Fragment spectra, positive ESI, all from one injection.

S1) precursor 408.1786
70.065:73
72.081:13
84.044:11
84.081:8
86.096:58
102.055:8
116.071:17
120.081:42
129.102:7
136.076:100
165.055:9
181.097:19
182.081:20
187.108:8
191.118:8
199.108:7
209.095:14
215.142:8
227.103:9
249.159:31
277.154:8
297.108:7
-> Formula C17H22FN7O4 ([M+H]+), rings plus double bonds: 10. No structure assigned. Retention 1.0 min.
Peak formulas, by exact mass: 297.108 = C14H13N6O2+ | 187.108 = C8H15N2O3+ | 165.055 = C9H9O3+ | 129.102 = C6H13N2O+ | 116.071 = C5H10NO2+ | 102.055 = C4H8NO2+ | 86.096 = C5H12N+ | 84.081 = C5H10N+ | 84.044 = C4H6NO+ | 72.081 = C4H10N+ | 70.065 = C4H8N+

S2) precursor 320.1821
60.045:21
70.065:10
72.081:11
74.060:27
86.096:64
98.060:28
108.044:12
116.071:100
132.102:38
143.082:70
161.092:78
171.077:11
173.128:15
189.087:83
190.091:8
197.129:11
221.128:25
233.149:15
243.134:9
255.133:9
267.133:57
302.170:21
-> Likely formula C13H25N3O6 ([M+H]+, ion C13H26N3O6+). Estimated probability 0.96. Retention 0.8 min.
Candidates for C13H25N3O6 [M+H]+, with the chance of each: 11% Ser-Thr-Ile, CCC(C)C(NC(=O)C(NC(=O)C(N)CO)C(C)O)C(=O)O | 9% Ser-Thr-Leu, CC(C)CC(NC(=O)C(NC(=O)C(N)CO)C(C)O)C(=O)O | 80% none of these
Peak formulas, by exact mass: 302.170 = C13H24N3O5+ | 267.133 = C13H19N2O4+ | 255.133 = C12H19N2O4+ | 243.134 = C11H19N2O4+ | 233.149 = C10H21N2O4+ | 221.128 = C12H17N2O2+ | 197.129 = C10H17N2O2+ | 189.087 = C7H13N2O4+ | 173.128 = C8H17N2O2+ | 171.077 = C7H11N2O3+ | 161.092 = C6H13N2O3+ | 143.082 = C6H11N2O2+ | 132.102 = C6H14NO2+ | 116.071 = C5H10NO2+ | 108.044 = C6H6NO+ | 98.060 = C5H8NO+ | 86.096 = C5H12N+ | 74.060 = C3H8NO+ | 72.081 = C4H10N+ | 70.065 = C4H8N+ | 60.045 = C2H6NO+

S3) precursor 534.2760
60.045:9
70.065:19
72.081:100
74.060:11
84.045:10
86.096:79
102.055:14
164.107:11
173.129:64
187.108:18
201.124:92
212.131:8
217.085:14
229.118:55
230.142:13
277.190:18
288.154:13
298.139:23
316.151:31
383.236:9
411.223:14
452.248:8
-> Likely formula C22H39N5O10 ([M+H]+, ion C22H40N5O10+). Estimated probability 0.96. Retention 1.3 min.
Candidates for C22H39N5O10 [M+H]+, with the chance of each: 6% CC(C)CC(NC(=O)C(CO)NC(=O)C(CCC(=O)O)NC(=O)C(N)C(C)C)C(=O)NC(CO)C(=O)O (in silico) | 4% CCC(C)C(NC(=O)C(CO)NC(=O)C(CCC(=O)O)NC(=O)C(N)C(C)C)C(=O)NC(CO)C(=O)O (in silico) | 90% none of these
Peak formulas, by exact mass: 316.151 = C13H22N3O6+ | 298.139 = C13H20N3O5+ | 288.154 = C12H22N3O5+ | 277.190 = C16H25N2O2+ | 230.142 = C14H18N2O+• | 229.118 = C10H17N2O4+ | 217.085 = C13H13O3+ | 201.124 = C9H17N2O3+ | 187.108 = C8H15N2O3+ | 173.129 = C8H17N2O2+ | 164.107 = C10H14NO+ | 102.055 = C4H8NO2+ | 86.096 = C5H12N+ | 84.045 = C4H6NO+ | 74.060 = C3H8NO+ | 72.081 = C4H10N+ | 70.065 = C4H8N+ | 60.045 = C2H6NO+

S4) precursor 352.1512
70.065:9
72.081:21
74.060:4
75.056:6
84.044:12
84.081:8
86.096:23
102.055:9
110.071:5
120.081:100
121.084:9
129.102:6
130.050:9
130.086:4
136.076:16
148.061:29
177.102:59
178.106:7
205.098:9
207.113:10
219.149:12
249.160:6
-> Likely formula C16H21N3O6 ([M+H]+, ion C16H22N3O6+). Estimated probability 0.98. Retention 1.1 min.
Candidates for C16H21N3O6 [M+H]+, with the chance of each: 6% Gly-Phe-Glu, NCC(=O)NC(Cc1ccccc1)C(=O)NC(CCC(=O)O)C(=O)O | 5% Phe-Gly-Glu, NC(Cc1ccccc1)C(=O)NCC(=O)NC(CCC(=O)O)C(=O)O | 89% none of these
Peak formulas, by exact mass: 249.160 = C14H21N2O2+ | 219.149 = C13H19N2O+ | 207.113 = C11H15N2O2+ | 205.098 = C11H13N2O2+ | 177.102 = C10H13N2O+ | 148.061 = C5H10NO4+ | 136.076 = C8H10NO+ | 130.050 = C5H8NO3+ | 129.102 = C6H13N2O+ | 120.081 = C8H10N+ | 110.071 = C5H8N3+ | 102.055 = C4H8NO2+ | 86.096 = C5H12N+ | 84.081 = C5H10N+ | 84.044 = C4H6NO+ | 75.056 = C2H7N2O+ | 74.060 = C3H8NO+ | 72.081 = C4H10N+ | 70.065 = C4H8N+

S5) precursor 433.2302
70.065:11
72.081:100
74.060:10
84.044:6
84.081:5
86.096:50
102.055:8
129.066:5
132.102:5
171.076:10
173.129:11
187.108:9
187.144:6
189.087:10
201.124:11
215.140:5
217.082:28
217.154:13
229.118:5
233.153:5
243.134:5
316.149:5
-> Likely formula C18H32N4O8 ([M+H]+, ion C18H33N4O8+). Estimated probability 0.91. Retention 1.4 min.
Peak formulas, by exact mass: 316.149 = C13H22N3O6+ | 243.134 = C11H19N2O4+ | 233.153 = C15H21O2+ | 229.118 = C10H17N2O4+ | 217.154 = C10H21N2O3+ | 217.082 = C8H13N2O5+ | 215.140 = C10H19N2O3+ | 201.124 = C9H17N2O3+ | 189.087 = C7H13N2O4+ | 187.144 = C9H19N2O2+ | 187.108 = C8H15N2O3+ | 173.129 = C8H17N2O2+ | 171.076 = C7H11N2O3+ | 132.102 = C6H14NO2+ | 129.066 = C5H9N2O2+ | 102.055 = C4H8NO2+ | 86.096 = C5H12N+ | 84.081 = C5H10N+ | 84.044 = C4H6NO+ | 74.060 = C3H8NO+ | 72.081 = C4H10N+ | 70.065 = C4H8N+

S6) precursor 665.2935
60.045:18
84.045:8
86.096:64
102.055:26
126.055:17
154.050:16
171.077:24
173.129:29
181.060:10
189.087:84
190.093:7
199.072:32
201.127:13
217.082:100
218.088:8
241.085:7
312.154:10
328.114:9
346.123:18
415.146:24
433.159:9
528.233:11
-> Likely formula C26H44N6O14 ([M+H]+, ion C26H45N6O14+). Likely class: Polypeptides. Estimated probability 0.96. Retention 1.2 min.
Peak formulas, by exact mass: 433.159 = C16H25N4O10+ | 312.154 = C14H22N3O5+ | 241.085 = C15H13O3+ | 201.127 = C14H17O+ | 189.087 = C7H13N2O4+ | 181.060 = C8H9N2O3+ | 173.129 = C8H17N2O2+ | 171.077 = C7H11N2O3+ | 154.050 = C7H8NO3+ | 126.055 = C6H8NO2+ | 102.055 = C4H8NO2+ | 86.096 = C5H12N+ | 84.045 = C4H6NO+ | 60.045 = C2H6NO+

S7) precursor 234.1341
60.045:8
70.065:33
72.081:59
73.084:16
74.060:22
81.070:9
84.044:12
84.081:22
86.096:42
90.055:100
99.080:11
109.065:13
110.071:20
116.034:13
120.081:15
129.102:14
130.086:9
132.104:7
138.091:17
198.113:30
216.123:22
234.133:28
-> Likely formula C10H19NO5 ([M+H]+, ion C10H20NO5+). Likely class: Carboxylic acids and derivatives. Estimated probability 0.98. Retention 1.3 min.
Peak formulas, by exact mass: 234.133 = precursor | 216.123 = C10H18NO4+ | 198.113 = C10H16NO3+ | 138.091 = C8H12NO+ | 130.086 = C6H12NO2+ | 120.081 = C8H10N+ | 116.034 = C4H6NO3+ | 109.065 = C7H9O+ | 99.080 = C6H11O+ | 90.055 = C3H8NO2+ | 86.096 = C5H12N+ | 84.081 = C5H10N+ | 84.044 = C4H6NO+ | 81.070 = C6H9+ | 74.060 = C3H8NO+ | 72.081 = C4H10N+ | 70.065 = C4H8N+ | 60.045 = C2H6NO+

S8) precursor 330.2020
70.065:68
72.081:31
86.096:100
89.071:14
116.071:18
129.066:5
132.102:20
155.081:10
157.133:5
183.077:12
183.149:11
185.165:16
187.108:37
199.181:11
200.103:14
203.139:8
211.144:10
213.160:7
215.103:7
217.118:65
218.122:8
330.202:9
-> Likely formula C15H27N3O5 ([M+H]+, ion C15H28N3O5+). Estimated probability 0.99. Retention 1.0 min.
Candidates for C15H27N3O5 [M+H]+, with the chance of each: 10% Ile-Pro-Thr, CCC(C)C(N)C(=O)N1CCCC1C(=O)NC(C(=O)O)C(C)O | 6% Leu-Pro-Thr, CC(C)CC(N)C(=O)N1CCCC1C(=O)NC(C(=O)O)C(C)O | 84% none of these
Peak formulas, by exact mass: 330.202 = precursor | 217.118 = C9H17N2O4+ | 215.103 = C9H15N2O4+ | 213.160 = C11H21N2O2+ | 211.144 = C11H19N2O2+ | 203.139 = C9H19N2O3+ | 200.103 = C8H14N3O3+ | 199.181 = C11H23N2O+ | 187.108 = C8H15N2O3+ | 185.165 = C10H21N2O+ | 183.149 = C10H19N2O+ | 183.077 = C8H11N2O3+ | 157.133 = C8H17N2O+ | 155.081 = C7H11N2O2+ | 132.102 = C6H14NO2+ | 129.066 = C5H9N2O2+ | 116.071 = C5H10NO2+ | 89.071 = C3H9N2O+ | 86.096 = C5H12N+ | 72.081 = C4H10N+ | 70.065 = C4H8N+

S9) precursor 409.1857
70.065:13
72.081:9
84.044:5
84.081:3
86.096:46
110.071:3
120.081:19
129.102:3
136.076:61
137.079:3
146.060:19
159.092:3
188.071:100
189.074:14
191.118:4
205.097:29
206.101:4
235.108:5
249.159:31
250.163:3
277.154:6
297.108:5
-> Ion formula C22H25N4O4+; adduct and structure open. Estimated probability 0.98. Retention 1.1 min.
Candidates, with the chance of each: 30% Tryptophan, NC(Cc1c[nH]c2ccccc12)C(=O)O as [2M+H]+ | 8% NCC(=O)NC(Cc1ccccc1)C(=O)NC(Cc1c[nH]c2ccccc12)C(=O)O as [M+H]+ | 62% none of these
Peak formulas, by exact mass: 277.154 = C15H21N2O3+ | 249.159 = C14H21N2O2+ | 235.108 = C12H15N2O3+ | 205.097 = C11H13N2O2+ | 188.071 = C11H10NO2+ | 146.060 = C9H8NO+ | 136.076 = C8H10NO+ | 120.081 = C8H10N+ | 86.096 = C5H12N+ | 84.044 = C4H6NO+ | 72.081 = C4H10N+ | 70.065 = C4H8N+

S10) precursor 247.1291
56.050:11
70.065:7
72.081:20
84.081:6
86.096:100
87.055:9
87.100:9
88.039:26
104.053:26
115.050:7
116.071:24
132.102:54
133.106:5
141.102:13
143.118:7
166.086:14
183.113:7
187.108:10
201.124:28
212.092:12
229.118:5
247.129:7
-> [M+H]+ of aspartylleucine (C10H18N2O5); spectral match. C(C(=O)O)C(N)C(=O)NC(CC(C)C)C(=O)O Isomers are not excluded. Retention 0.8 min.
Peak formulas, by exact mass: 247.129 = precursor | 229.118 = C10H17N2O4+ | 212.092 = C10H14NO4+ | 201.124 = C9H17N2O3+ | 187.108 = C8H15N2O3+ | 183.113 = C9H15N2O2+ | 166.086 = C9H12NO2+ | 143.118 = C7H15N2O+ | 141.102 = C7H13N2O+ | 132.102 = C6H14NO2+ | 116.071 = C5H10NO2+ | 115.050 = C4H7N2O2+ | 88.039 = C3H6NO2+ | 87.055 = C3H7N2O+ | 86.096 = C5H12N+ | 84.081 = C5H10N+ | 72.081 = C4H10N+ | 70.065 = C4H8N+ | 56.050 = C3H6N+

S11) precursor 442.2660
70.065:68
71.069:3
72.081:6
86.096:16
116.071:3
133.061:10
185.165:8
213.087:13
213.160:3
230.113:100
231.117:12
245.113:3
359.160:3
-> Likely formula C20H35N5O6 ([M+H]+, ion C20H36N5O6+). Estimated probability 0.99. Retention 0.8 min.
Candidates for C20H35N5O6 [M+H]+, with the chance of each: 7% CC(C)CC(N)C(=O)NC(C(=O)N1CCCC1C(=O)NC(CC(N)=O)C(=O)O)C(C)C (in silico) | 4% CCC(C)C(N)C(=O)NC(C(=O)N1CCCC1C(=O)NC(CC(N)=O)C(=O)O)C(C)C (in silico) | 89% none of these
Peak formulas, by exact mass: 230.113 = C9H16N3O4+ | 213.087 = C9H13N2O4+ | 185.165 = C10H21N2O+ | 133.061 = C4H9N2O3+ | 86.096 = C5H12N+ | 72.081 = C4H10N+ | 70.065 = C4H8N+

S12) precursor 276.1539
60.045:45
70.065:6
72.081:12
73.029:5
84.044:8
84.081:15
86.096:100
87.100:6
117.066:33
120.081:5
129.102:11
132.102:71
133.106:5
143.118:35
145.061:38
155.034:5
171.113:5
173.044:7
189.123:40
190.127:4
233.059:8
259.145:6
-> Likely formula C11H21N3O5 ([M+H]+, ion C11H22N3O5+). Likely class: Carboxylic acids and derivatives. Estimated probability 0.94. Retention 0.8 min.
Candidates for C11H21N3O5 [M+H]+, with the chance of each: 20% Ser-Gly-Leu, CC(C)CC(NC(=O)CNC(=O)C(N)CO)C(=O)O | 9% Ser-Gly-Ile, CCC(C)C(NC(=O)CNC(=O)C(N)CO)C(=O)O | 71% none of these
Peak formulas, by exact mass: 189.123 = C8H17N2O3+ | 173.044 = C7H9O5+ | 171.113 = C8H15N2O2+ | 145.061 = C5H9N2O3+ | 143.118 = C7H15N2O+ | 132.102 = C6H14NO2+ | 129.102 = C6H13N2O+ | 120.081 = C8H10N+ | 117.066 = C4H9N2O2+ | 86.096 = C5H12N+ | 84.081 = C5H10N+ | 84.044 = C4H6NO+ | 73.029 = C3H5O2+ | 72.081 = C4H10N+ | 70.065 = C4H8N+ | 60.045 = C2H6NO+

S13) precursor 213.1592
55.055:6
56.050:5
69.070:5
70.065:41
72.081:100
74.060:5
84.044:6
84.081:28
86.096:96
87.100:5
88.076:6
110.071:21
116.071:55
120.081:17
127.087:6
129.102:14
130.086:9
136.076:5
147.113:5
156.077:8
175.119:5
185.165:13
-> Ion formula C11H21N2O2+; adduct and structure open. Estimated probability 1.00. Retention 0.9 min.
Peak formulas, by exact mass: 185.165 = C10H21N2O+ | 147.113 = C6H15N2O2+ | 136.076 = C8H10NO+ | 130.086 = C6H12NO2+ | 129.102 = C6H13N2O+ | 127.087 = C6H11N2O+ | 120.081 = C8H10N+ | 116.071 = C5H10NO2+ | 88.076 = C4H10NO+ | 86.096 = C5H12N+ | 84.081 = C5H10N+ | 84.044 = C4H6NO+ | 74.060 = C3H8NO+ | 72.081 = C4H10N+ | 70.065 = C4H8N+ | 69.070 = C5H9+ | 56.050 = C3H6N+ | 55.055 = C4H7+

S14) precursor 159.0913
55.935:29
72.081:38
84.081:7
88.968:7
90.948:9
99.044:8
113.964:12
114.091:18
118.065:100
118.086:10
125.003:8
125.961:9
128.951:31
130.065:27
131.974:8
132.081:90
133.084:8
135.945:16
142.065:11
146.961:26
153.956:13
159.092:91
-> Ion formula C10H11N2+; adduct and structure open. Estimated probability 0.98. Retention 1.1 min.
Peak formulas, by exact mass: 159.092 = precursor | 142.065 = C10H8N+ | 132.081 = C9H10N+ | 130.065 = C9H8N+ | 118.065 = C8H8N+

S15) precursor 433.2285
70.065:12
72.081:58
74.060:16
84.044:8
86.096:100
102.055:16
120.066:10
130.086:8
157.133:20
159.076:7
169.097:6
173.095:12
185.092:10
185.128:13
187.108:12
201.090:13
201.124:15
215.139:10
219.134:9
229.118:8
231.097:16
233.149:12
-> Likely formula C18H32N4O8 ([M+H]+, ion C18H33N4O8+). Estimated probability 0.97. Retention 0.9 min.
Peak formulas, by exact mass: 233.149 = C10H21N2O4+ | 231.097 = C9H15N2O5+ | 229.118 = C10H17N2O4+ | 219.134 = C9H19N2O4+ | 215.139 = C10H19N2O3+ | 201.124 = C9H17N2O3+ | 201.090 = C13H13O2+ | 187.108 = C8H15N2O3+ | 185.128 = C9H17N2O2+ | 185.092 = C8H13N2O3+ | 173.095 = C10H11N3+• | 169.097 = C8H13N2O2+ | 159.076 = C6H11N2O3+ | 157.133 = C8H17N2O+ | 130.086 = C6H12NO2+ | 120.066 = C4H10NO3+ | 102.055 = C4H8NO2+ | 86.096 = C5H12N+ | 84.044 = C4H6NO+ | 74.060 = C3H8NO+ | 72.081 = C4H10N+ | 70.065 = C4H8N+

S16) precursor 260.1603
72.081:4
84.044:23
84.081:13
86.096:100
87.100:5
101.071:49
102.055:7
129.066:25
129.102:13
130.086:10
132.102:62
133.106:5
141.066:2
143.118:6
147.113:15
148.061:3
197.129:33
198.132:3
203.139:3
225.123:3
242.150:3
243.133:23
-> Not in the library, but it fragments like gamma-Glutamylleucine (CC(C)CC(N=C(O)CCC(N)C(=O)O)C(=O)O) offset by -0.9840 = +HN -O. So [M+H]+ of C11H21N3O4. Treat the relationship as a lead only. Retention 0.8 min.
Peak formulas, by exact mass: 243.133 = C11H19N2O4+ | 242.150 = C11H20N3O3+ | 197.129 = C10H17N2O2+ | 141.066 = C6H9N2O2+ | 132.102 = C6H14NO2+ | 129.066 = C5H9N2O2+ | 102.055 = C4H8NO2+ | 101.071 = C4H9N2O+ | 86.096 = C5H12N+ | 84.044 = C4H6NO+

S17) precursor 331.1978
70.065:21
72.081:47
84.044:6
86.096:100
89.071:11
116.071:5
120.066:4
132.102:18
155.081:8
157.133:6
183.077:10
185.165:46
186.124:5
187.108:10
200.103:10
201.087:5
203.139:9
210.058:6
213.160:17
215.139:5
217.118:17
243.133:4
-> Likely formula C14H26N4O5 ([M+H]+, ion C14H27N4O5+). Estimated probability 0.93. Retention 1.0 min.
Candidates for C14H26N4O5 [M+H]+, with the chance of each: 6% Gln-Ala-Ile, CCC(C)C(NC(=O)C(C)NC(=O)C(N)CCC(N)=O)C(=O)O | 5% Gln-Ala-Leu, CC(C)CC(NC(=O)C(C)NC(=O)C(N)CCC(N)=O)C(=O)O | 89% none of these
Peak formulas, by exact mass: 217.118 = C9H17N2O4+ | 215.139 = C10H19N2O3+ | 213.160 = C11H21N2O2+ | 203.139 = C9H19N2O3+ | 201.087 = C8H13N2O4+ | 200.103 = C8H14N3O3+ | 187.108 = C8H15N2O3+ | 186.124 = C8H16N3O2+ | 185.165 = C10H21N2O+ | 183.077 = C8H11N2O3+ | 157.133 = C8H17N2O+ | 155.081 = C7H11N2O2+ | 132.102 = C6H14NO2+ | 116.071 = C5H10NO2+ | 89.071 = C3H9N2O+ | 86.096 = C5H12N+ | 84.044 = C4H6NO+ | 72.081 = C4H10N+ | 70.065 = C4H8N+

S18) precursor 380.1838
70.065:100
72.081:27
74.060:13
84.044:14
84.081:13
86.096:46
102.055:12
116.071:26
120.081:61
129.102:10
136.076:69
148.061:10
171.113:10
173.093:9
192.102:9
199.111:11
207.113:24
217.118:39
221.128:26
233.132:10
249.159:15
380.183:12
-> Likely formula C18H25N3O6 ([M+H]+, ion C18H26N3O6+). Estimated probability 0.95. Retention 0.9 min.
Candidates for C18H25N3O6 [M+H]+, with the chance of each: 16% Tyr-Thr-Pro, CC(O)C(NC(=O)C(N)Cc1ccc(O)cc1)C(=O)N1CCCC1C(=O)O | 6% Thr-Tyr-Pro, CC(O)C(N)C(=O)NC(Cc1ccc(O)cc1)C(=O)N1CCCC1C(=O)O | 78% none of these
Peak formulas, by exact mass: 380.183 = precursor | 249.159 = C14H21N2O2+ | 221.128 = C12H17N2O2+ | 217.118 = C9H17N2O4+ | 207.113 = C11H15N2O2+ | 199.111 = C14H15O+ | 192.102 = C11H14NO2+ | 173.093 = C7H13N2O3+ | 171.113 = C8H15N2O2+ | 148.061 = C5H10NO4+ | 136.076 = C8H10NO+ | 129.102 = C6H13N2O+ | 120.081 = C8H10N+ | 116.071 = C5H10NO2+ | 102.055 = C4H8NO2+ | 86.096 = C5H12N+ | 84.081 = C5H10N+ | 84.044 = C4H6NO+ | 74.060 = C3H8NO+ | 72.081 = C4H10N+ | 70.065 = C4H8N+

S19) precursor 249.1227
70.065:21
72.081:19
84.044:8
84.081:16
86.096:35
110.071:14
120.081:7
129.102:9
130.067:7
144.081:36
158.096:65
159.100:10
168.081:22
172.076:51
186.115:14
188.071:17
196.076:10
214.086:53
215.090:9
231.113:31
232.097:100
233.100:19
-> Ion formula C13H17N2O3+; adduct and structure open. Estimated probability 0.94. Retention 1.3 min.
Candidates for C13H16N2O3 [M+H]+, with the chance of each: 20% 2-amino-3-[2-(2-hydroxyethyl)-1H-indol-3-yl]propanoic acid, NC(Cc1c(CCO)[nH]c2ccccc12)C(=O)O | 80% none of these
Peak formulas, by exact mass: 232.097 = C13H14NO3+ | 231.113 = C13H15N2O2+ | 214.086 = C13H12NO2+ | 196.076 = C13H10NO+ | 188.071 = C11H10NO2+ | 186.115 = C12H14N2+• | 172.076 = C11H10NO+ | 168.081 = C12H10N+ | 158.096 = C11H12N+ | 144.081 = C10H10N+ | 129.102 = C6H13N2O+ | 120.081 = C8H10N+ | 86.096 = C5H12N+ | 84.081 = C5H10N+ | 84.044 = C4H6NO+ | 72.081 = C4H10N+ | 70.065 = C4H8N+

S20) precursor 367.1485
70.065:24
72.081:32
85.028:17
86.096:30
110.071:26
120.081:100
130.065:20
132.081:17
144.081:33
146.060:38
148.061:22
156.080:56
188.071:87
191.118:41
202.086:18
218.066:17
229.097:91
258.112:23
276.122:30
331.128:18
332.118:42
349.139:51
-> Likely formula C17H22N2O7 ([M+H]+, ion C17H23N2O7+). Estimated probability 0.98. Retention 1.0 min.
Candidates for C17H22N2O7 [M+H]+, with the chance of each: 9% 1-beta-D-Glucopyranosyl-L-tryptophan, NC(Cc1cn(C2OC(CO)C(O)C(O)C2O)c2ccccc12)C(=O)O | 6% Tryptophan 2-C-mannoside, NC(Cc1c(C2OC(CO)C(O)C(O)C2O)[nH]c2ccccc12)C(=O)O | 85% none of these
Peak formulas, by exact mass: 349.139 = C17H21N2O6+ | 331.128 = C17H19N2O5+ | 276.122 = C15H18NO4+ | 258.112 = C15H16NO3+ | 229.097 = C13H13N2O2+ | 218.066 = C8H12NO6+ | 202.086 = C12H12NO2+ | 191.118 = C11H15N2O+ | 188.071 = C11H10NO2+ | 156.080 = C11H10N+ | 148.061 = C5H10NO4+ | 146.060 = C9H8NO+ | 144.081 = C10H10N+ | 132.081 = C9H10N+ | 130.065 = C9H8N+ | 120.081 = C8H10N+ | 86.096 = C5H12N+ | 85.028 = C4H5O2+ | 72.081 = C4H10N+ | 70.065 = C4H8N+

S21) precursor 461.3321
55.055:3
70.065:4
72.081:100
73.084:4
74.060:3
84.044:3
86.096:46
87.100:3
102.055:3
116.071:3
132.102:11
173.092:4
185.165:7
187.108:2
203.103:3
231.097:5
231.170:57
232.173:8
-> Ion formula C22H45N4O6+; adduct and structure open. Likely class: Carboxylic acids and derivatives. Estimated probability 0.98. Retention 1.0 min.
Peak formulas, by exact mass: 231.170 = C11H23N2O3+ | 231.097 = C9H15N2O5+ | 185.165 = C10H21N2O+ | 132.102 = C6H14NO2+ | 86.096 = C5H12N+ | 72.081 = C4H10N+

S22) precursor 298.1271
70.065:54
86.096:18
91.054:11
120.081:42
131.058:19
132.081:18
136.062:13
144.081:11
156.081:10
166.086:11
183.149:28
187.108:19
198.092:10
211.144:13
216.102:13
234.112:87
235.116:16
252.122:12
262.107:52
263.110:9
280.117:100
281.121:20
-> Likely formula C14H19NO6 ([M+H]+, ion C14H20NO6+). Estimated probability 0.94. Retention 0.8 min.
Candidates for C14H19NO6 [M+H]+, with the chance of each: 24% O=C(O)C(Cc1ccccc1)NCC1(O)OCC(O)C1O | 19% O=C(O)C(Cc1ccccc1)NCC(=O)C(O)C(O)CO | 57% none of these
Peak formulas, by exact mass: 280.117 = C14H18NO5+ | 262.107 = C14H16NO4+ | 252.122 = C13H18NO4+ | 234.112 = C13H16NO3+ | 216.102 = C13H14NO2+ | 198.092 = C13H12NO+ | 166.086 = C9H12NO2+ | 156.081 = C11H10N+ | 144.081 = C10H10N+ | 132.081 = C9H10N+ | 120.081 = C8H10N+ | 91.054 = C7H7+ | 86.096 = C5H12N+ | 70.065 = C4H8N+

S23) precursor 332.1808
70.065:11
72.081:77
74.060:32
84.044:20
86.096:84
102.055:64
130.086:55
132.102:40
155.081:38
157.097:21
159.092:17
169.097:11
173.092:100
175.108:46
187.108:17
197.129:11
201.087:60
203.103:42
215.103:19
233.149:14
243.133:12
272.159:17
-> Likely formula C14H25N3O6 ([M+H]+, ion C14H26N3O6+). Estimated probability 1.00. Retention 1.2 min.
Peak formulas, by exact mass: 272.159 = C12H22N3O4+ | 243.133 = C11H19N2O4+ | 233.149 = C10H21N2O4+ | 215.103 = C9H15N2O4+ | 203.103 = C8H15N2O4+ | 201.087 = C8H13N2O4+ | 197.129 = C10H17N2O2+ | 187.108 = C8H15N2O3+ | 175.108 = C7H15N2O3+ | 173.092 = C7H13N2O3+ | 169.097 = C8H13N2O2+ | 159.092 = C10H11N2+ | 157.097 = C7H13N2O2+ | 155.081 = C7H11N2O2+ | 132.102 = C6H14NO2+ | 130.086 = C6H12NO2+ | 102.055 = C4H8NO2+ | 86.096 = C5H12N+ | 84.044 = C4H6NO+ | 74.060 = C3H8NO+ | 72.081 = C4H10N+ | 70.065 = C4H8N+

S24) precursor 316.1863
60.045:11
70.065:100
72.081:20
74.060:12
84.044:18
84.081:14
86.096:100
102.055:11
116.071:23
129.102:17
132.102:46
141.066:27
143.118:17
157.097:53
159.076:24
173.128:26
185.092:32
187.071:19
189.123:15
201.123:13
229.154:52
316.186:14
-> Likely formula C14H25N3O5 ([M+H]+, ion C14H26N3O5+). Estimated probability 1.00. Retention 1.1 min.
Candidates for C14H25N3O5 [M+H]+, with the chance of each: 12% Ser-Pro-Leu, CC(C)CC(NC(=O)C1CCCN1C(=O)C(N)CO)C(=O)O | 6% Ser-Pro-Ile, CCC(C)C(NC(=O)C1CCCN1C(=O)C(N)CO)C(=O)O | 82% none of these
Peak formulas, by exact mass: 316.186 = precursor | 229.154 = C11H21N2O3+ | 201.123 = C9H17N2O3+ | 189.123 = C8H17N2O3+ | 187.071 = C7H11N2O4+ | 185.092 = C8H13N2O3+ | 173.128 = C8H17N2O2+ | 159.076 = C6H11N2O3+ | 157.097 = C7H13N2O2+ | 143.118 = C7H15N2O+ | 141.066 = C6H9N2O2+ | 132.102 = C6H14NO2+ | 129.102 = C6H13N2O+ | 116.071 = C5H10NO2+ | 102.055 = C4H8NO2+ | 86.096 = C5H12N+ | 84.081 = C5H10N+ | 84.044 = C4H6NO+ | 74.060 = C3H8NO+ | 72.081 = C4H10N+ | 70.065 = C4H8N+ | 60.045 = C2H6NO+

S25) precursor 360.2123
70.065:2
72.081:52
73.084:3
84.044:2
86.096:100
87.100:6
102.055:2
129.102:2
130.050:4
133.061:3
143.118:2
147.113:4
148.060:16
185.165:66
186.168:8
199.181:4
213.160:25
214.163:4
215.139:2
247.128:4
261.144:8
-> Likely formula C16H29N3O6 ([M+H]+, ion C16H30N3O6+). Estimated probability 0.96. Retention 0.9 min.
Candidates for C16H29N3O6 [M+H]+, with the chance of each: 48% Ile-Val-Glu, CCC(C)C(N)C(=O)NC(C(=O)NC(CCC(=O)O)C(=O)O)C(C)C | 6% Leu-Val-Glu, CC(C)CC(N)C(=O)NC(C(=O)NC(CCC(=O)O)C(=O)O)C(C)C | 4% Val-Ile-Glu, CCC(C)C(NC(=O)C(N)C(C)C)C(=O)NC(CCC(=O)O)C(=O)O | 42% none of these
Peak formulas, by exact mass: 261.144 = C11H21N2O5+ | 213.160 = C11H21N2O2+ | 199.181 = C11H23N2O+ | 185.165 = C10H21N2O+ | 148.060 = C5H10NO4+ | 86.096 = C5H12N+ | 72.081 = C4H10N+

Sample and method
Organism or sample type: Mus musculus
Mass spectrometer: Q-Exactive
Preparation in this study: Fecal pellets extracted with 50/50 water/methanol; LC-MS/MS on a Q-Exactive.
Dose: 6 weeks
Time: collection 13
Genotype: LDLR knockout
Material: feces
Cage: 8
Latitude and longitude as deposited: 32.84 N, 117.26 W
Setting: On counter
Treatment: room air control
Medium: high-fat diet
Extract: 50/50 water/methanol
Data set: Mouse Fecal Metabolites
Keywords: Mouse, Fecal, Feces
MassIVE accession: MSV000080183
